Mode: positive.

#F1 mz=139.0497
56.9655 (31) / 83.0496 (44) <C5H7O+ loss of CN2O> / 84.9601 (185) / 93.0451 (36) / 93.0703 (27) / 119.0177 (25) / 121.0396 (1000) <C6H5N2O+ loss of H2O> / 122.0432 (38) / 128.0230 (24) / 139.0499 (182) <precursor>
Assignment: Ion C6H7N2O2+, likely [M+H]+ of C6H6N2O2; structure open. RT 1.4 min.
Structure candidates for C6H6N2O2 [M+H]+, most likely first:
0.30 2-aminonicotinic acid, Nc1ncccc1C(=O)O
0.11 Urocanic acid, O=C(O)C=Cc1cnc[nH]1
0.59 something else

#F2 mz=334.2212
67.0550 (160) <C5H7+> / 76.0397 (729) <C2H6NO2+> / 79.0545 (86) <C6H7+> / 81.0702 (313) <C6H9+> / 85.0655 (110) <C5H9O+> / 89.0602 (86) <C4H9O2+> / 93.0702 (147) <C7H9+> / 95.0856 (621) <C7H11+> / 107.0859 (133) <C8H11+> / 109.1013 (97) <C8H13+> / 121.1008 (549) <C9H13+> / 131.0851 (109) <C10H11+> / 135.1173 (93) <C10H15+ loss of C6H17NO6> / 145.1010 (276) <C11H13+ loss of C5H19NO6> / 147.1167 (86) <C11H15+ loss of C5H17NO6> / 159.1172 (99) <C12H15+ loss of C4H17NO6> / 163.1478 (109) <C12H19+ loss of C4H13NO6> / 177.1629 (87) <C13H21+ loss of C3H11NO6> / 187.1477 (1000) <C14H19+ loss of C2H13NO6> / 205.1584 (524) <C14H21O+ loss of C2H11NO5> / 223.1687 (811) <C14H23O2+ loss of C2H9NO4> / 292.8182 (89)
Assignment: Ion C16H32NO6+, likely [M+H]+ of C16H31NO6; structure open. Likely class: Carboxylic acids and derivatives. RT 7.5 min.
Structure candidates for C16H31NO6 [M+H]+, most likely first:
0.13 O=C(O)CNC(=O)CCCCCCCC(O)C(O)CCCCO (in silico)
0.87 something else

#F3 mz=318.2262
67.0546 (134) <C5H7+> / 76.0397 (1000) <C2H6NO2+> / 81.0703 (202) <C6H9+> / 95.0858 (260) <C7H11+> / 107.0491 (501) <C7H7O+> / 107.0856 (146) <C8H11+> / 109.1011 (234) <C8H13+> / 119.0857 (94) <C9H11+ loss of C7H21NO5> / 121.1011 (114) <C9H13+ loss of C7H19NO5> / 123.1167 (117) <C9H15+ loss of C7H17NO5> / 133.1006 (179) <C10H13+ loss of C6H19NO5> / 147.1164 (92) <C11H15+ loss of C5H17NO5> / 151.0389 (78) <C8H7O3+ loss of C8H25NO2> / 161.9796 (79) / 177.0535 (133) / 189.1633 (634) <C14H21+ loss of C2H11NO5> / 190.1666 (101) / 207.1737 (339) <C14H23O+ loss of C2H9NO4> / 208.9385 (114) / 209.9467 (98) / 236.2005 (76) <C15H26NO+ loss of CH6O4> / 282.2052 (206) <C16H28NO3+ loss of 2 H2O>
Assignment: Ion C16H32NO5+, likely [M+H]+ of C16H31NO5; structure open. RT 7.8 min.

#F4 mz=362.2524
67.0548 (273) <C5H7+> / 76.0398 (647) <C2H6NO2+> / 79.0547 (109) <C6H7+> / 81.0703 (406) <C6H9+> / 93.0703 (148) <C7H9+> / 95.0858 (611) <C7H11+> / 107.0857 (110) <C8H11+> / 109.1013 (509) <C8H13+> / 121.1010 (210) <C9H13+> / 123.1168 (192) <C9H15+> / 133.1011 (128) <C10H13+> / 135.1164 (213) <C10H15+> / 145.1010 (96) <C11H13+> / 149.1322 (156) <C11H17+> / 159.1164 (109) <C12H15+> / 215.1789 (381) <C16H23+ loss of C2H13NO6> / 233.1895 (470) <C16H25O+ loss of C2H11NO5> / 251.1999 (1000) <C16H27O2+ loss of C2H9NO4> / 252.2033 (136) / 280.2262 (220) <C17H30NO2+ loss of CH6O4> / 308.2214 (90) <C18H30NO3+ loss of 3 H2O> / 362.2513 (90) <precursor>
Assignment: Ion C18H36NO6+, likely [M+H]+ of C18H35NO6; structure open. Likely class: Carboxylic acids and derivatives. RT 7.9 min.
Structure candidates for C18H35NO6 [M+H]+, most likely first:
0.16 O=C(O)CNC(=O)CCCCCCCC(O)C(O)CCCCCCO (in silico)
0.84 something else

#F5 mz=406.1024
79.0543 (47) <C6H7+> / 80.9336 (48) / 125.0954 (61) / 130.0234 (47) <C3H4N3O3+> / 300.0769 (218) <C18H10N3O2+ loss of C3H6O4> / 301.0830 (73) / 318.0864 (105) <C18H12N3O3+ loss of C3H4O3> / 328.0699 (91) <C19H10N3O3+ loss of C2H6O3> / 332.1003 (71) / 345.0739 (121) / 346.0791 (103) <C19H12N3O4+ loss of C2H4O2> / 356.0652 (1000) / 357.0693 (54) / 360.0974 (400) <C20H14N3O4+ loss of CH2O2> / 361.1036 (62) / 374.0765 (221) <C20H12N3O5+ loss of CH4O> / 388.0927 (219) <C21H14N3O5+ loss of H2O>
Assignment: Ion C21H16N3O6+, likely [M+H]+ of C21H15N3O6; structure open. RT 8.5 min.

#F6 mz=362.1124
184.0625 (27) / 275.0812 (21) / 302.0917 (1000) <C18H12N3O2+ loss of C2H4O2> / 303.0937 (206) / 330.0856 (412) <C19H12N3O3+ loss of CH4O> / 331.0904 (47) / 344.1049 (30)
Assignment: Ion C20H16N3O4+, likely [M+H]+ of C20H15N3O4; structure open. RT 8.8 min.
Structure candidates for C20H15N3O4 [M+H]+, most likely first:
0.48 COC(=O)Cc1ccccc1Oc1cc(Oc2ccccc2C#N)ncn1
0.52 something else

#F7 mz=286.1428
69.0706 (24) / 84.0811 (24) <C5H10N+ tetrahydropyridinium (piperidine type)> / 86.0965 (22) <C5H12N+> / 112.0757 (53) <C6H10NO+ loss of C11H10O2> / 135.0438 (129) <C8H7O2+ loss of C9H13NO> / 171.0434 (22) <C11H7O2+ loss of C6H13NO> / 173.0590 (22) <C11H9O2+ loss of C6H11NO> / 201.0542 (1000) <C12H9O3+ loss of C5H11N> / 202.0573 (70) / 286.1431 (418) <precursor>
Assignment: C17H19NO3, seen as [M+H]+. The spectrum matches Piperine, O=C(C=CC=Cc1ccc2c(c1)OCO2)N1CCCCC1 (MSI level 2). Class: Alkaloids and derivatives. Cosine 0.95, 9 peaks. RT 9.0 min.

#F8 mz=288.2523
69.0703 (23) / 70.0656 (92) <C4H8N+> / 88.0760 (593) <C4H10NO+> / 106.0863 (1000) <C4H12NO2+ loss of C12H22O> / 107.0899 (24) / 111.1168 (20) / 119.0852 (31) / 202.0575 (43) / 203.0603 (21) / 227.1998 (267) <C14H27O2+ loss of C2H7NO> / 228.2032 (35) / 270.2431 (36) <C16H32NO2+ loss of H2O> / 288.2516 (33) <precursor>
Assignment: C16H33NO3, seen as [M+H]+. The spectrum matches Lauryl diethanolamide, CCCCCCCCCCCC(=O)N(CCO)CCO (MSI level 2). Chain isomers are possible. Class: Fatty Acyls. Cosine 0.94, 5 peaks. RT 9.0 min.

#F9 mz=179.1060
55.0549 (110) <C4H7+ loss of C7H8O2> / 57.0341 (119) <C3H5O+ loss of C8H10O> / 57.0705 (123) <C4H9+ loss of C7H6O2> / 59.0498 (66) <C3H7O+ loss of C8H8O> / 63.0248 (20) / 72.9202 (23) / 73.0289 (125) <C3H5O2+ loss of C8H10> / 74.8745 (19) / 83.0857 (52) <C6H11+ loss of C5H4O2> / 89.0601 (664) / 101.0963 (43) / 105.0338 (117) <C7H5O+ loss of C4H10O> / 107.0705 (331) / 119.0854 (27) <C9H11+ loss of C2H4O2> / 123.0528 (24) / 137.9639 (52) / 150.0268 (131) / 151.0277 (209) / 151.0751 (168) <C9H11O2+ loss of C2H4> / 161.0600 (29) / 163.1328 (218) / 179.1063 (1000) <precursor>
Assignment: The ion is C11H15O2+. Possibly formed in the source. RT 9.1 min.

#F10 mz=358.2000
66.0898 (33) / 135.0804 (256) <C9H11O+> / 161.0957 (166) <C11H13O+ loss of C10H15NO3> / 191.1062 (1000) <C12H15O2+ loss of C9H13NO2> / 192.1098 (46)
Assignment: [M+NH4]+ of C21H24O4: Bisphenol A diglycidyl ether, CC(C)(c1ccc(OCC2CO2)cc1)c1ccc(OCC2CO2)cc1. Likely class: Benzene and substituted derivatives. RT 9.4 min.
Structure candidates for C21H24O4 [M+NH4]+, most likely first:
0.90 Bisphenol A diglycidyl ether, CC(C)(c1ccc(OCC2CO2)cc1)c1ccc(OCC2CO2)cc1
0.10 something else

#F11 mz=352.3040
57.0703 (71) <C4H9+> / 74.0970 (113) / 81.0701 (79) <C6H9+> / 88.9951 (59) / 89.0600 (1000) / 133.0859 (393) / 177.1117 (74) / 195.1228 (148) <C8H19O5+ loss of C10H23N> / 229.7856 (79) / 247.1519 (75) / 331.9139 (81)
Assignment: Ion C18H42NO5+, likely [M+NH4]+ of C18H38O5; structure open. RT 9.5 min.
Structure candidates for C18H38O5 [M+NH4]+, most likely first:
0.21 2-[2-[2-(2-decan-2-yloxyethoxy)ethoxy]ethoxy]ethanol, CCCCCCCCC(C)OCCOCCOCCOCCO
0.08 2-[2-[2-(2-decoxyethoxy)ethoxy]ethoxy]ethanol, CCCCCCCCCCOCCOCCOCCOCCO
0.04 2-[2-[2-(2-decan-3-yloxyethoxy)ethoxy]ethoxy]ethanol, CCCCCCCC(CC)OCCOCCOCCOCCO
0.03 2-[2-[2-(2-decan-5-yloxyethoxy)ethoxy]ethoxy]ethanol, CCCCCC(CCCC)OCCOCCOCCOCCO
0.64 something else

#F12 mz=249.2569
55.0549 (79) <C4H7+ loss of C14H26> / 60.0340 (61) / 67.0548 (477) <C5H7+ loss of C13H26> / 67.9688 (61) / 69.0703 (95) <C5H9+ loss of C13H24> / 81.0703 (744) <C6H9+ loss of C12H24> / 95.0859 (1000) <C7H11+ loss of C11H22> / 108.0353 (64) / 109.1013 (606) <C8H13+ loss of C10H20> / 113.9401 (64) / 123.1167 (161) <C9H15+ loss of C9H18> / 161.0965 (129)
Assignment: The ion is C18H33+. RT 12.2 min.

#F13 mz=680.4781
58.0495 (45) / 62.9215 (38) / 76.1013 (44) / 102.1117 (42) / 112.1356 (39) / 113.9352 (44) / 144.8555 (45) / 248.8583 (45) / 439.2006 (225) <C26H32O4P+> / 495.2639 (1000) <C30H40O4P+ loss of C12H27N> / 496.2686 (184) / 512.6907 (54) / 518.9018 (57) / 551.3257 (181) <C34H48O4P+ loss of C8H19N>
Assignment: The ion is C42H67NO4P+. This ion alone may not settle the call. RT 14.0 min.

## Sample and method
Listed for the study as a whole: Bacteria, Fungi
Instrument: Q Exactive Plus
Run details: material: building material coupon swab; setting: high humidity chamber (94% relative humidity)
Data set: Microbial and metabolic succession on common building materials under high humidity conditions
Tags: metabolomics, built environment
